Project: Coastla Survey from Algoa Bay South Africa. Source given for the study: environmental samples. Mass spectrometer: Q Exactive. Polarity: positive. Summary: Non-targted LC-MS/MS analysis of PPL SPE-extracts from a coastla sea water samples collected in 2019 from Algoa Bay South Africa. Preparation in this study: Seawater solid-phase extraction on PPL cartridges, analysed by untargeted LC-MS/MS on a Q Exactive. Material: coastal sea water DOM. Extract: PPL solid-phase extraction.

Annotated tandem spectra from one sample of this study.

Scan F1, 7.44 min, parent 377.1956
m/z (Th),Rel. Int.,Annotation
377.1950,999,C21H29O6+ precursor
359.1854,310,C21H27O5+
345.1704,188,C20H25O5+
331.1904,163,C20H27O4+
327.1593,189,C20H23O4+
313.1800,150,C20H25O3+
299.1642,247,C19H23O3+
285.1488,154,C18H21O3+
123.0807,146,C8H11O+
107.0859,151,C8H11+
Interpretation: Composition C21H29O6+; not identified further. Class: Prenol lipids.

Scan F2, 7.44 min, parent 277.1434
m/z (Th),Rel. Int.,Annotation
277.1437,999,C16H21O4+ precursor
259.1333,497,C16H19O3+
245.1177,601,C15H17O3+
231.1379,422,C15H19O2+
217.1221,906,C14H17O2+
217.0860,385,C13H13O3+
203.1066,498,C13H15O2+
199.1116,415,C14H15O+
189.1274,328,C13H17O+
171.1169,283,C13H15+
Interpretation: Composition C16H21O4+; not identified further.

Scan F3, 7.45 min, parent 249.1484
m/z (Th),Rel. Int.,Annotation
249.1483,999,C15H21O3+ precursor
231.1378,541,C15H19O2+
203.1430,415,C14H19O+
189.1272,335,C13H17O+
189.0905,218,C12H13O2+
185.1326,186,C14H17+
175.1116,276,C12H15O+
161.0961,190,C11H13O+
133.1012,180,
119.0857,196,C9H11+
Interpretation: Composition C15H21O3+; not identified further. Class: Prenol lipids.

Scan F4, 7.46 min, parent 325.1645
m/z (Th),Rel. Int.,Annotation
307.1542,767,C17H23O5+
293.1369,845,
275.1277,723,C16H19O4+
247.1331,999,C15H19O3+
233.1172,935,C14H17O3+
229.1225,716,C15H17O2+
215.1071,594,C14H15O2+
205.1223,741,C13H17O2+
187.1118,698,C13H15O+
145.0860,647,
Interpretation: Composition C17H25O6+; not identified further. Another ion of the same compound would help confirm this.

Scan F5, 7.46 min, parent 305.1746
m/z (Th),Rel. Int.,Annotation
305.1744,999,C18H25O4+ precursor
287.1641,470,C18H23O3+
287.1281,308,
273.1487,281,C17H21O3+
259.1692,300,C17H23O2+
245.1537,301,C16H21O2+
245.1174,383,C15H17O3+
227.1425,272,C16H19O+
227.1069,331,C15H15O2+
199.1118,278,C14H15O+
Interpretation: Composition C18H25O4+; not identified further.

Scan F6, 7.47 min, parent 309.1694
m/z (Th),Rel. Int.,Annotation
309.1692,963,C17H25O5+ precursor
291.1595,762,C17H23O4+
277.1436,813,C16H21O4+
263.1643,520,C16H23O3+
259.1331,687,C16H19O3+
249.1488,617,C15H21O3+
245.1536,461,C16H21O2+
231.1378,999,C15H19O2+
217.1222,630,C14H17O2+
189.1273,514,C13H17O+
Interpretation: Composition C17H25O5+; not identified further.

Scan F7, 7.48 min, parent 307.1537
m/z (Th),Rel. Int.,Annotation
307.1535,999,C17H23O5+ precursor
289.1801,348,
289.1440,468,C17H21O4+
275.1283,449,C16H19O4+
261.1490,466,C16H21O3+
247.1333,528,C15H19O3+
229.1224,501,C15H17O2+
215.1069,265,C14H15O2+
201.1273,375,C14H17O+
187.1117,352,C13H15O+
Interpretation: Composition C17H23O5+; not identified further.

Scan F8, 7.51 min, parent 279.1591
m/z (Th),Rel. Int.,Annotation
279.1594,999,C16H23O4+ precursor
261.1488,714,C16H21O3+
247.1332,930,C15H19O3+
233.1534,550,C15H21O2+
229.1222,519,C15H17O2+
219.1378,956,C14H19O2+
201.1275,800,C14H17O+
187.1117,455,C13H15O+
173.1324,487,C13H17+
159.1168,465,C12H15+
Interpretation: Likely formula C16H22O4 ([M+H]+, ion C16H23O4+).

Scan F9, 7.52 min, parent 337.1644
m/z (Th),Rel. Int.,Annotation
337.1632,999,C18H25O6+ precursor
319.1905,674,
319.1539,572,C18H23O5+
305.1415,521,
259.1335,683,C16H19O3+
245.1174,462,C15H17O3+
235.1328,822,C14H19O3+
231.1378,576,C15H19O2+
217.1224,459,C14H17O2+
151.0753,469,C9H11O2+
Interpretation: Composition C18H25O6+; not identified further.

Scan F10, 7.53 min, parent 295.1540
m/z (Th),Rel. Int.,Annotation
295.1532,665,C16H23O5+ precursor
277.1433,555,C16H21O4+
263.1276,647,C15H19O4+
249.1482,430,C15H21O3+
245.1170,460,C15H17O3+
235.1325,700,C14H19O3+
217.1224,999,C14H17O2+
203.1066,519,C13H15O2+
189.1274,571,C13H17O+
175.1118,571,C12H15O+
Interpretation: Likely formula C16H22O5 ([M+H]+, ion C16H23O5+).

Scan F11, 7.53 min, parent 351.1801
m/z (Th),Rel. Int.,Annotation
351.1785,999,C19H27O6+ precursor
333.1694,720,C19H25O5+
319.1547,436,C18H23O5+
305.1747,433,C18H25O4+
301.1433,498,C18H21O4+
273.1485,599,C17H21O3+
255.1380,452,C17H19O2+
231.1378,449,C15H19O2+
213.1274,422,C15H17O+
119.0857,432,C9H11+
Interpretation: Likely formula C19H26O6 ([M+H]+, ion C19H27O6+).

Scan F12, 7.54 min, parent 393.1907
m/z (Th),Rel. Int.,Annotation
393.1901,999,C21H29O7+ precursor
375.1794,373,C21H27O6+
361.1650,360,C20H25O6+
343.1541,253,C20H23O5+
315.1592,302,C19H23O4+
301.1438,248,C18H21O4+
297.1487,269,C19H21O3+
135.0805,261,
123.0808,250,C8H11O+
107.0860,256,C8H11+
Interpretation: Likely formula C21H28O7 ([M+H]+, ion C21H29O7+).
